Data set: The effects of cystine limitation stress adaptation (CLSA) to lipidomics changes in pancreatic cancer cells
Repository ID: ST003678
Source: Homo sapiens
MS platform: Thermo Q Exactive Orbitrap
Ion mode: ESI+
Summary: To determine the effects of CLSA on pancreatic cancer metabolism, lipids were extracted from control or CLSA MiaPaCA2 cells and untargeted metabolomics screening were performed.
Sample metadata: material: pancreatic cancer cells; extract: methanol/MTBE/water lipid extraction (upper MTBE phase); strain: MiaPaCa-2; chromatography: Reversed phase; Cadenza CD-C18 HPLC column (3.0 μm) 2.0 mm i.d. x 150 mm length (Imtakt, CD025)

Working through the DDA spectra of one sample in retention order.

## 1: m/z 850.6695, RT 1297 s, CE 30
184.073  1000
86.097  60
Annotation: [M+H]+ of PC O-42:5, C50H92NO7P (rule-based lipid annotation). Only the total of carbons and double bonds is known.
Annotated peaks: 86.097 C5H12N+; 184.073 C5H15NO4P+

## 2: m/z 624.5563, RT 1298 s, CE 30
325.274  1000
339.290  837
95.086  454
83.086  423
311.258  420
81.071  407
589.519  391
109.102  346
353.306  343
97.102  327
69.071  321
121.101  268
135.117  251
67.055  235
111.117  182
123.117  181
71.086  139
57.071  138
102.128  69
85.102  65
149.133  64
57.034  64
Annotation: diacylglycerol; DG 35:2; C38H70O5; [M+NH4]+.
Annotated peaks: 57.034 C3H5O+; 57.071 C4H9+; 67.055 C5H7+; 69.071 C5H9+; 71.086 C5H11+; 81.071 C6H9+; 83.086 C6H11+; 85.102 C6H13+; 95.086 C7H11+; 97.102 C7H13+; 102.128 C6H16N+; 109.102 C8H13+; 111.117 C8H15+; 121.101 C9H13+; 123.117 C9H15+; 135.117 C10H15+; 149.133 C11H17+; 311.258 C19H35O3+; 325.274 C20H37O3+; 339.290 C21H39O3+; 353.306 C22H41O3+; 589.519 C38H69O4+ (loss of H2O + NH3)

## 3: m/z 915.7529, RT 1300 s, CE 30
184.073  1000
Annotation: Unassigned.

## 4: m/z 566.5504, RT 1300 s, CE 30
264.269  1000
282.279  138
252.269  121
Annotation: Head-group and chain ions give ceramide: Cer 18:1;O2/18:0, C36H71NO3, [M+H]+.
Annotated peaks: 252.269 C17H34N+; 264.269 C18H34N+; 282.279 C18H36NO+

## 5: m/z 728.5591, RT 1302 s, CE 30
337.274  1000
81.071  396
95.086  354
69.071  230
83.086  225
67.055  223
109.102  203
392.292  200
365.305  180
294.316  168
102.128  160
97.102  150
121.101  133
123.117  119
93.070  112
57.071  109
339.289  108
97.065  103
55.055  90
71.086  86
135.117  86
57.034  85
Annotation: The ion is C41H79NO7P+. Class: Glycerophospholipids. Estimated probability 1.00.
Annotated peaks: 55.055 C4H7+; 57.034 C3H5O+; 57.071 C4H9+; 67.055 C5H7+; 69.071 C5H9+; 71.086 C5H11+; 81.071 C6H9+; 83.086 C6H11+; 93.070 C7H9+; 95.086 C7H11+; 97.065 C6H9O+; 97.102 C7H13+; 102.128 C6H16N+; 109.102 C8H13+; 121.101 C9H13+; 123.117 C9H15+; 135.117 C10H15+; 294.316 C20H40N+; 337.274 C21H37O3+; 339.289 C21H39O3+; 365.305 C23H41O3+; 392.292 C20H43NO4P+

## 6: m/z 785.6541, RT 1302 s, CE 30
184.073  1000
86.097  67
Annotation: Fragments are those of a sphingomyelin. Mass fits SM 40:2;O2, C45H89N2O6P, as [M+H]+.
Annotated peaks: 86.097 C5H12N+; 184.073 C5H15NO4P+

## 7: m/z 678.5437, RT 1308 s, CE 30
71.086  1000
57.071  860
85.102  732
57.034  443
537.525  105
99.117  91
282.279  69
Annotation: The ion is C37H77NO7P+. Class: Glycerophospholipids. Estimated probability 1.00.
Annotated peaks: 57.034 C3H5O+; 57.071 C4H9+; 71.086 C5H11+; 85.102 C6H13+; 99.117 C7H15+; 282.279 C18H36NO+; 537.525 C35H69O3+

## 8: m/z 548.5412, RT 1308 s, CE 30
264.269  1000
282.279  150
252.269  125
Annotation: Level 3: Cer 18:1;O2/18:0 | C36H71NO3 | [M+H-H2O]+.
Annotated peaks: 252.269 C17H34N+; 264.269 C18H34N+; 282.279 C18H36NO+
